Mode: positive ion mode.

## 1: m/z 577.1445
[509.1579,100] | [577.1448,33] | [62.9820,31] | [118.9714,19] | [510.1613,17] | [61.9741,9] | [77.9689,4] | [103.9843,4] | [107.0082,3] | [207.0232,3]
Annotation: Unknown. It comes off at 333 s.

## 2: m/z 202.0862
[156.0808,100] <C11H10N+ (loss of CH2O2)> | [202.0862,95] <C12H12NO2+ precursor> | [184.0755,68] <C12H10NO+ (loss of H2O)> | [51.0233,67] <C4H3+ (loss of C8H9NO2)> | [75.0231,47] | [146.0600,32] <C9H8NO+ (loss of C3H4O)> | [50.0156,32] <C4H2+•> | [128.0491,15] <C9H6N+ (loss of C3H6O2)> | [157.0845,13] | [74.0153,12]
Annotation: Level 4: C12H11NO2 | [M+H]+. It comes off at 262 s.

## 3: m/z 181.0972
[91.0542,100] <C7H7+ (loss of C2H6N2O2)> | [136.0756,78] <C8H10NO+ (loss of CH3NO)> | [181.0969,57] <C9H13N2O2+ precursor> | [53.0390,55] <C4H5+ (loss of C5H8N2O2)> | [80.0496,48] <C5H6N+ (loss of C4H7NO2)> | [174.9849,46] | [136.0399,41] <C7H6NO2+ (loss of C2H7N)> | [165.0546,40] | [56.9652,39] | [51.0233,38] <C4H3+ (loss of C5H10N2O2)>
Annotation: Ion formula C9H13N2O2+; adduct and structure open. Estimated probability 0.99. It comes off at 124 s.

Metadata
Source: Homo sapiens
Acquired on: Q Exactive
Study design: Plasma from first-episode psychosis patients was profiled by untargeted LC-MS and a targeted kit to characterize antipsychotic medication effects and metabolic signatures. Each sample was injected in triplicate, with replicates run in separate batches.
Clinical group: first episode psychosis
Material: plasma
Study: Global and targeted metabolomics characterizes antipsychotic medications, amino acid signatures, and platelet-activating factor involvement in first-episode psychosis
